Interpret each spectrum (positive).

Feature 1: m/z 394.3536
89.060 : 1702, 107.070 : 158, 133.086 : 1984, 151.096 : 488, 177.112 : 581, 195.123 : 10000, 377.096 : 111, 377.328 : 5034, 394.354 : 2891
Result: Ion C21H48NO5+, likely [M+NH4]+ of C21H44O5; structure open. Likely class: Organooxygen compounds. Confidence 0.95. Elutes at 133 s.
Candidates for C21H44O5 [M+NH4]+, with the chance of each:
- 2-[2-[2-(2-tridecoxyethoxy)ethoxy]ethoxy]ethanol, CCCCCCCCCCCCCOCCOCCOCCOCCO 26%
- 2-[2-[2-[2-(11-methyldodecoxy)ethoxy]ethoxy]ethoxy]ethanol, CC(C)CCCCCCCCCCOCCOCCOCCOCCO 3%
- not listed 71%
Peaks:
- 394.354 = C21H48NO5+ precursor
- 377.328 = C21H45O5+ loss of NH3
- 195.123 = C8H19O5+
- 151.096 = C6H15O4+

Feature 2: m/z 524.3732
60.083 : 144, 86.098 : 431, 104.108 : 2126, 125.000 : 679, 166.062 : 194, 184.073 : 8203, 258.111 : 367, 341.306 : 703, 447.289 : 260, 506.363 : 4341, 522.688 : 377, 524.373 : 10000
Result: LPC 18:0, C26H54NO7P, [M+H]+; lysophosphatidylcholine by its class-specific fragments. Branching and the place of the chain on the backbone are not determined. Elutes at 143 s.
Peaks:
- 524.373 = C26H55NO7P+ precursor
- 506.363 = C26H53NO6P+ loss of H2O
- 341.306 = C21H41O3+
- 258.111 = C8H21NO6P+
- 184.073 = C5H15NO4P+
- 125.000 = C2H6O4P+
- 104.108 = C5H14NO+

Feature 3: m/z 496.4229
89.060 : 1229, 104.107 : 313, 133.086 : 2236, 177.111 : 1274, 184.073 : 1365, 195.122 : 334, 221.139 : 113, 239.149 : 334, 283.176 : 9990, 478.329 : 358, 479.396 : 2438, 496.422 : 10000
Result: Ion C26H58NO7+, likely [M+NH4]+ of C26H54O7; structure open. Likely class: Organooxygen compounds. Confidence 0.98. Elutes at 146 s.
Candidates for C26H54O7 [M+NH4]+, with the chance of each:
- 3,6,9,12,15,18-Hexaoxadotriacontan-1-ol, CCCCCCCCCCCCCCOCCOCCOCCOCCOCCOCCO 48%
- CCCCCCCCCCCCC(C)OCCOCCOCCOCCOCCOCCO (in silico) 5%
- not listed 47%
Peaks:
- 496.422 = C26H58NO7+ precursor
- 479.396 = C26H55O7+ loss of NH3
- 283.176 = C12H27O7+

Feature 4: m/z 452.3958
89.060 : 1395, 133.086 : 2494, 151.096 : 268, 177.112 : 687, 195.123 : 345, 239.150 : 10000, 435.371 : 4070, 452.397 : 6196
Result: Ion C24H54NO6+, likely [M+NH4]+ of C24H50O6; structure open. Likely class: Organooxygen compounds. Confidence 0.98. Elutes at 155 s.
Candidates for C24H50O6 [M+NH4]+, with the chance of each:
- CCCCCCCCCCCCCCOCCOCCOCCOCCOCCO 43%
- CCCCCCCCCCCCC(C)OCCOCCOCCOCCOCCO (in silico) 5%
- not listed 52%
Peaks:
- 452.397 = C24H54NO6+ precursor
- 435.371 = C24H51O6+ loss of NH3
- 239.150 = C10H23O6+

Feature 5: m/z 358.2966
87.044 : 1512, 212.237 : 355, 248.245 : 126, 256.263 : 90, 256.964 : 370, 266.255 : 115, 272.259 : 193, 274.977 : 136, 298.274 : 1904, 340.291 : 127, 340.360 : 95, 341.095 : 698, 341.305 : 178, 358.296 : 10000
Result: The ion is C20H40NO4+. Confidence 0.99. Elutes at 173 s.
Peaks:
- 358.296 = C20H40NO4+ precursor
- 298.274 = C18H36NO2+ loss of C2H4O2
- 272.259 = C16H34NO2+ loss of C4H6O2
- 256.263 = C16H34NO+
- 212.237 = C14H30N+
- 87.044 = C4H7O2+

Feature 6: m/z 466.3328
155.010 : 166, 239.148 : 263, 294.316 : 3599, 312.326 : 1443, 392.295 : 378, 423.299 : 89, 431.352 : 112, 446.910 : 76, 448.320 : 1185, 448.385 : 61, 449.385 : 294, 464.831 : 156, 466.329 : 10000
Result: Ion C23H49NO6P+, likely [M+H]+ of C23H48NO6P; structure open. Likely class: Glycerophospholipids. Confidence 0.97. Elutes at 178 s.
Peaks:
- 466.329 = C23H49NO6P+ precursor
- 448.320 = C23H47NO5P+ loss of H2O
- 392.295 = C20H43NO4P+ loss of C3H6O2
- 312.326 = C20H42NO+
- 294.316 = C20H40N+
- 155.010 = C3H8O5P+

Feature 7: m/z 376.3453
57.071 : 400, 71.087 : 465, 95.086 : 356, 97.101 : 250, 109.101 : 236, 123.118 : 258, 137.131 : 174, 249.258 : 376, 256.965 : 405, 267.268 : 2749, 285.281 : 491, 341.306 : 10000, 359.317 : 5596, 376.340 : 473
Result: Ion C21H46NO4+, likely [M+NH4]+ of C21H42O4; structure open. Confidence 1.00. Elutes at 225 s.
Peaks:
- 376.340 = C21H46NO4+ precursor
- 359.317 = C21H43O4+ loss of NH3
- 341.306 = C21H41O3+ loss of H2O + NH3
- 267.268 = C18H35O+

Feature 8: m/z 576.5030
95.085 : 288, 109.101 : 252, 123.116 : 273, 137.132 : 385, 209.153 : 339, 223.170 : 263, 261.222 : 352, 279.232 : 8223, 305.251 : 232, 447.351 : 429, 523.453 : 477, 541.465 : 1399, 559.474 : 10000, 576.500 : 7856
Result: Ion C36H66NO4+, likely [M+NH4]+ of C36H62O4; structure open. Likely class: Fatty Acyls. Confidence 0.98. Elutes at 241 s.
Peaks:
- 576.500 = C36H66NO4+ precursor
- 559.474 = C36H63O4+ loss of NH3
- 541.465 = C36H61O3+ loss of H2O + NH3
- 523.453 = C36H59O2+ loss of 2 H2O + NH3
- 279.232 = C18H31O2+

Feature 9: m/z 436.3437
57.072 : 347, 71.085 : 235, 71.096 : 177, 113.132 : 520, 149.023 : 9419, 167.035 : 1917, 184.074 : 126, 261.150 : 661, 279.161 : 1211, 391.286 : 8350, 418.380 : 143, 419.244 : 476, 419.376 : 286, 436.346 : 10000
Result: Ion C26H46NO4+, likely [M+NH4]+ of C26H42O4; structure open. Likely class: Benzene and substituted derivatives. Confidence 0.94. Elutes at 245 s.
Peaks:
- 436.346 = C26H46NO4+ precursor
- 391.286 = C24H39O4+ loss of C2H7N
- 167.035 = C8H7O4+
- 149.023 = C8H5O3+
- 113.132 = C8H17+

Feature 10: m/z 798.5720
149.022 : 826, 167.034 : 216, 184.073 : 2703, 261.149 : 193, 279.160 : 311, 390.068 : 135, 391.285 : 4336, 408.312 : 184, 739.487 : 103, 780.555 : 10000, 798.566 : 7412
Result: Ion C44H81NO9P+, likely [M+H]+ of C44H80NO9P; structure open. Likely class: Glycerophospholipids. Confidence 0.91. Elutes at 246 s.
Peaks:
- 798.566 = C44H81NO9P+ precursor
- 780.555 = C44H79NO8P+ loss of H2O
- 391.285 = C24H39O4+
- 184.073 = C5H15NO4P+

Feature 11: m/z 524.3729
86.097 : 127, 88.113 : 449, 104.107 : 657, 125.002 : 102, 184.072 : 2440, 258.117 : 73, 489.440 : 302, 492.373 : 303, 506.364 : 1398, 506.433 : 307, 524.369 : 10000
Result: LPC 18:0, C26H54NO7P, [M+H]+; lysophosphatidylcholine by its class-specific fragments. Elutes at 260 s.
Peaks:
- 524.369 = C26H55NO7P+ precursor
- 506.364 = C26H53NO6P+ loss of H2O
- 184.072 = C9H12O4+•
- 104.107 = C5H14NO+
- 86.097 = C5H12N+

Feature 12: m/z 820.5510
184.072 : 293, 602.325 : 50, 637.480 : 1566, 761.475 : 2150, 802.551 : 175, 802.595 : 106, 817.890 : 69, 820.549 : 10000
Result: Ion C44H80NNaO9P+, likely [M+Na]+ of C44H80NO9P; structure open. Likely class: Glycerophospholipids. Confidence 0.91. Elutes at 269 s.
Peaks:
- 820.549 = C44H80NNaO9P+ precursor
- 761.475 = C41H71NaO9P+ loss of C3H9N

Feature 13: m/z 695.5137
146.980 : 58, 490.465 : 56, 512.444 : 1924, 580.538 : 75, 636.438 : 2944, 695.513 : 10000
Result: Ion C37H73N2NaO6P+, likely [M+Na]+ of C37H73N2O6P; structure open. Likely class: Sphingolipids. Confidence 0.99. Elutes at 274 s.
Peaks:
- 695.513 = C37H73N2NaO6P+ precursor
- 636.438 = C34H64NNaO6P+ loss of C3H9N

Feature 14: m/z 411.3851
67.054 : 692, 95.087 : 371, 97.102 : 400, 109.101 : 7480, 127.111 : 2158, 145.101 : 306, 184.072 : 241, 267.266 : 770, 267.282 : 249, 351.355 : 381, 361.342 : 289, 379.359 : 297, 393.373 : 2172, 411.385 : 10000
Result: The ion is C26H51O3+. Likely class: Fatty Acyls. Confidence 1.00. Elutes at 278 s.
Peaks:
- 411.385 = C26H51O3+ precursor
- 393.373 = C26H49O2+ loss of H2O
- 145.101 = C11H13+
- 127.111 = C8H15O+
- 109.101 = C8H13+
- 97.102 = C7H13+
- 67.054 = C5H7+

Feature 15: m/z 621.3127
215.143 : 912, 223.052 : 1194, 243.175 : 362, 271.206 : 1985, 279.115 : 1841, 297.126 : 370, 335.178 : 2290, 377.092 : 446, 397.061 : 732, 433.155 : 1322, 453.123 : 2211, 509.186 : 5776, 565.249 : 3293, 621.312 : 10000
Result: Ion C33H51O7P2+, likely [M+H]+ of C33H50O7P2; structure open. Likely class: Benzene and substituted derivatives. Confidence 0.96. Elutes at 286 s.
Candidates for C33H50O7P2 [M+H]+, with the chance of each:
- CC(C)(C)c1ccc(OP2OCC3(CO2)COP(=O)(Oc2ccc(C(C)(C)C)cc2C(C)(C)C)OC3)c(C(C)(C)C)c1 30%
- CC(C)(C)c1ccc(OP2(=O)OCC3(CO2)COP(=O)(c2ccc(C(C)(C)C)cc2C(C)(C)C)OC3)c(C(C)(C)C)c1 (in silico) 4%
- not listed 66%
Peaks:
- 621.312 = C33H51O7P2+ precursor
- 565.249 = C29H43O7P2+ loss of C4H8
- 509.186 = C25H35O7P2+
- 453.123 = C21H27O7P2+
- 433.155 = C19H31O7P2+
- 397.061 = C17H19O7P2+
- 377.092 = C15H23O7P2+
- 279.115 = C15H20O3P+
- 271.206 = C19H27O+
- 243.175 = C17H23O+
- 223.052 = C11H12O3P+
- 215.143 = C15H19O+

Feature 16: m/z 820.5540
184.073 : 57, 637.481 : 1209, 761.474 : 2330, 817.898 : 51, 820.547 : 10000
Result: Ion C44H80NNaO9P+, likely [M+Na]+ of C44H80NO9P; structure open. Likely class: Glycerophospholipids. Confidence 0.92. Elutes at 303 s.
Peaks:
- 820.547 = C44H80NNaO9P+ precursor
- 761.474 = C41H71NaO9P+ loss of C3H9N

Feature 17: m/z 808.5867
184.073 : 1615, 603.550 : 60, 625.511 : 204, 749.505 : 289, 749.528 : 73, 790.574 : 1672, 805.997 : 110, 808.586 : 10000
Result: Ion C46H83NO8P+, likely [M+H]+ of C46H82NO8P; structure open. Likely class: Glycerophospholipids. Confidence 0.92. Elutes at 305 s.
Peaks:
- 808.586 = C46H83NO8P+ precursor
- 790.574 = C46H81NO7P+ loss of H2O
- 184.073 = C5H15NO4P+

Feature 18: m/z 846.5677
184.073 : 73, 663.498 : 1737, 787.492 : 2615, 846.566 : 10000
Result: [M+Na]+ of PC 38:5;O, C46H82NO9P. Confidence 0.94. Elutes at 305 s.
Peaks:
- 846.566 = C46H82NNaO9P+ precursor
- 787.492 = C43H73NaO9P+ loss of C3H9N

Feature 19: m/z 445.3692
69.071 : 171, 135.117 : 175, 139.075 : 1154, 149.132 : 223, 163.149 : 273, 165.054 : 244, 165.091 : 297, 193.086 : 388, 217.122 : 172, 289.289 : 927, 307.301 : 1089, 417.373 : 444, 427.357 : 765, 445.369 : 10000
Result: The ion is C29H49O3+. Confidence 0.98. Elutes at 307 s.
Peaks:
- 445.369 = C29H49O3+ precursor
- 427.357 = C29H47O2+ loss of H2O
- 417.373 = C28H49O2+ loss of CO
- 307.301 = C21H39O+
- 289.289 = C21H37+
- 217.122 = C14H17O2+
- 193.086 = C11H13O3+
- 165.091 = C10H13O2+
- 165.054 = C9H9O3+
- 163.149 = C12H19+
- 149.132 = C11H17+
- 139.075 = C8H11O2+
- 135.117 = C10H15+
- 69.071 = C5H9+

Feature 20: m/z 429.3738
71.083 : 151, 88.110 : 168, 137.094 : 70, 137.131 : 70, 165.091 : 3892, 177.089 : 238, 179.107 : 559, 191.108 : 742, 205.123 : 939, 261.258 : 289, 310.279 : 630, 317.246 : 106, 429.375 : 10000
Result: The ion is C29H49O2+. Confidence 0.98. Elutes at 309 s.
Peaks:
- 429.375 = C29H49O2+ precursor
- 261.258 = C19H33+
- 205.123 = C13H17O2+
- 179.107 = C11H15O2+
- 165.091 = C10H13O2+

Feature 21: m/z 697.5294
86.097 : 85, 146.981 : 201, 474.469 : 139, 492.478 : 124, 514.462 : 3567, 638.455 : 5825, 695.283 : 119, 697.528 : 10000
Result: [M+Na]+ of SM 32:1;O2, C37H75N2O6P. Confidence 0.96. Elutes at 310 s.
Peaks:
- 697.528 = C37H75N2NaO6P+ precursor
- 638.455 = C34H66NNaO6P+ loss of C3H9N

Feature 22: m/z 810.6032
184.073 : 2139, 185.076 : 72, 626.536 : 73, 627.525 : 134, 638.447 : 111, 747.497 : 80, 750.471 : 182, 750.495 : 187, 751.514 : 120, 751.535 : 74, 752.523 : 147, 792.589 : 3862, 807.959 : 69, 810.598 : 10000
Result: PC 38:4, C46H84NO8P, [M+H]+; phosphatidylcholine by its class-specific fragments. Only the total of carbons and double bonds is known. Elutes at 312 s.
Peaks:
- 810.598 = C46H85NO8P+ precursor
- 792.589 = C46H83NO7P+ loss of H2O
- 184.073 = C5H15NO4P+

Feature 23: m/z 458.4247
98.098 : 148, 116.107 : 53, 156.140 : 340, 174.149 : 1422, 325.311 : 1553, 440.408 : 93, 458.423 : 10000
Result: Ion C27H56NO4+, likely [M+H]+ of C27H55NO4; structure open. Likely class: Fatty Acyls. Confidence 0.94. Elutes at 313 s.
Candidates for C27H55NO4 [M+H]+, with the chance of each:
- CCCCCCCCCCCCCCCCCC(=O)OC(C)CN(CC(C)O)CC(C)O (in silico) 10%
- not listed 90%
Peaks:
- 458.423 = C27H56NO4+ precursor
- 440.408 = C27H54NO3+ loss of H2O
- 325.311 = C21H41O2+
- 174.149 = C9H20NO2+

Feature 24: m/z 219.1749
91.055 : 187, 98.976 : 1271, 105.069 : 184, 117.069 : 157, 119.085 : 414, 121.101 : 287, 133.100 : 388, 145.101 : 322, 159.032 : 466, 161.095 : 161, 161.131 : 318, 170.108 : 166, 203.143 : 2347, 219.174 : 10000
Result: The ion is C15H23O+. Confidence 1.00. Elutes at 319 s.
Candidates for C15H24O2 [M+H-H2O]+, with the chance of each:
- 3,5-Di-tert-butyl-4-hydroxybenzyl alcohol, CC(C)(C)c1cc(CO)cc(C(C)(C)C)c1O 30%
- not listed 70%
Peaks:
- 219.174 = C15H23O+ precursor
- 203.143 = C14H19O+ loss of CH4
- 145.101 = C11H13+ loss of C4H10O
- 133.100 = C10H13+ loss of C5H10O
- 121.101 = C9H13+ loss of C6H10O
- 119.085 = C9H11+
- 117.069 = C9H9+
- 105.069 = C8H9+

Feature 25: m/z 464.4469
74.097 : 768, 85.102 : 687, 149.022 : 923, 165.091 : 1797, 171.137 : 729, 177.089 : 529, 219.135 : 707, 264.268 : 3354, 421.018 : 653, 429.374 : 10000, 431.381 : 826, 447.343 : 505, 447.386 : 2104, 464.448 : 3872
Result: ceramide; Cer 18:1;O2/12:0; C30H59NO3; [M+H-H2O]+. Double-bond positions are not determined. Elutes at 335 s.
Peaks:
- 464.448 = C30H58NO2+ precursor
- 264.268 = C18H34N+
- 165.091 = C10H13O2+
- 85.102 = C6H13+
- 74.097 = C4H12N+

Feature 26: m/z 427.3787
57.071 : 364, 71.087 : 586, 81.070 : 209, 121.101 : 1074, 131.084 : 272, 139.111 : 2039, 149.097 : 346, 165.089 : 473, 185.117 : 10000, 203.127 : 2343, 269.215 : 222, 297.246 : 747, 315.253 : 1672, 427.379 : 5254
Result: Ion C26H51O4+, likely [M+H]+ of C26H50O4; structure open. Likely class: Fatty Acyls. Confidence 0.99. Elutes at 337 s.
Candidates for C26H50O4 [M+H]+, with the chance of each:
- Dioctyl sebacate, CCCCCCCCOC(=O)CCCCCCCCC(=O)OCCCCCCCC 30%
- bis (2ethylhexyl) sebacate, CCCCC(CC)COC(=O)CCCCCCCCC(=O)OCC(CC)CCCC 14%
- bis(6-methylheptyl) decanedioate, CC(C)CCCCCOC(=O)CCCCCCCCC(=O)OCCCCCC(C)C 4%
- not listed 52%
Peaks:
- 427.379 = C26H51O4+ precursor
- 315.253 = C18H35O4+
- 203.127 = C10H19O4+
- 185.117 = C10H17O3+
- 139.111 = C9H15O+
- 121.101 = C9H13+

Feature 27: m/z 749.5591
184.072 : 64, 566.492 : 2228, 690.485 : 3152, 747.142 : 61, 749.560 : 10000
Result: Ion C41H79N2NaO6P+, likely [M+Na]+ of C41H79N2O6P; structure open. Likely class: Sphingolipids. Confidence 0.99. Elutes at 337 s.
Peaks:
- 749.560 = C41H79N2NaO6P+ precursor
- 690.485 = C38H70NNaO6P+ loss of C3H9N

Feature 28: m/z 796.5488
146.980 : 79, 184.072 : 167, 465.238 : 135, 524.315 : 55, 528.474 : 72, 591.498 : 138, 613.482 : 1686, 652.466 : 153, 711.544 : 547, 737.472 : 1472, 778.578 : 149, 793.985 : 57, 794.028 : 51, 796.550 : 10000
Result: [M+Na]+ of PC 34:2;O, C42H80NO9P. Confidence 0.96. Elutes at 338 s.
Peaks:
- 796.550 = C42H80NNaO9P+ precursor
- 737.472 = C39H71NaO9P+ loss of C3H9N
- 652.466 = C35H68NNaO6P+
- 528.474 = C33H63NNaO2+
- 465.238 = C23H39NaO6P+

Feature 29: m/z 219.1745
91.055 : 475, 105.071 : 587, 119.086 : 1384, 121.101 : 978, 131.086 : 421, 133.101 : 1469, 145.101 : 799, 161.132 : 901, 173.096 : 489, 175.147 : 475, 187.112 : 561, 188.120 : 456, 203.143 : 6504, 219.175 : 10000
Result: The ion is C15H23O+. Confidence 1.00. Elutes at 342 s.
Peaks:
- 219.175 = C15H23O+ precursor
- 203.143 = C14H19O+ loss of CH4
- 175.147 = C13H19+ loss of C2H4O
- 161.132 = C12H17+ loss of C3H6O
- 145.101 = C11H13+ loss of C4H10O
- 133.101 = C10H13+ loss of C5H10O
- 131.086 = C10H11+ loss of C5H12O
- 121.101 = C9H13+ loss of C6H10O
- 119.086 = C9H11+
- 105.071 = C8H9+
- 91.055 = C7H7+

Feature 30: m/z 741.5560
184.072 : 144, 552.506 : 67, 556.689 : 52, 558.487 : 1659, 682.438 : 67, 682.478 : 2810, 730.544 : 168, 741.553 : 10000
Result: Ion C39H79N2NaO7P+, likely [M+Na]+ of C39H79N2O7P; structure open. Likely class: Sphingolipids. Confidence 0.96. Elutes at 343 s.
Peaks:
- 741.553 = C39H79N2NaO7P+ precursor
- 682.478 = C36H70NNaO7P+ loss of C3H9N

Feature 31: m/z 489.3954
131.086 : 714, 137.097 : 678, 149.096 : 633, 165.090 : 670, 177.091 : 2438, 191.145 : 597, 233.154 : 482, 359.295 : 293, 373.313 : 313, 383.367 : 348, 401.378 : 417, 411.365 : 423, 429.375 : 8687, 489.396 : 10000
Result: The ion is C31H53O4+. Confidence 0.98. Elutes at 344 s.
Peaks:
- 489.396 = C31H53O4+ precursor
- 429.375 = C29H49O2+ loss of C2H4O2
- 401.378 = C28H49O+ loss of C3H4O3
- 383.367 = C28H47+
- 233.154 = C15H21O2+
- 177.091 = C11H13O2+
- 165.090 = C10H13O2+
- 149.096 = C10H13O+
- 137.097 = C9H13O+
- 131.086 = C10H11+

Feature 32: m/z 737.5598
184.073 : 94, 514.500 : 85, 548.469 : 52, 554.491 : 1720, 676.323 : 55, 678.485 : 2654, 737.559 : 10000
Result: Ion C40H79N2NaO6P+, likely [M+Na]+ of C40H79N2O6P; structure open. Confidence 0.99. Elutes at 348 s.
Peaks:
- 737.559 = C40H79N2NaO6P+ precursor
- 678.485 = C37H70NNaO6P+ loss of C3H9N

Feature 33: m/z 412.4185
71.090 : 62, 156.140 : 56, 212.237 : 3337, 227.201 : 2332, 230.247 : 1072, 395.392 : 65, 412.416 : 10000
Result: Ion C26H54NO2+, likely [M+H]+ of C26H53NO2; structure open. Likely class: Fatty Acyls. Confidence 1.00. Elutes at 349 s.
Candidates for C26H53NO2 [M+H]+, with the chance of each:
- CCCCCCCCCCCCNCCOC(=O)CCCCCCCCCCC (in silico) 14%
- not listed 86%
Peaks:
- 412.416 = C26H54NO2+ precursor
- 230.247 = C14H32NO+
- 227.201 = C14H27O2+
- 212.237 = C14H30N+

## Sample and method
Run type: pooled QC
Data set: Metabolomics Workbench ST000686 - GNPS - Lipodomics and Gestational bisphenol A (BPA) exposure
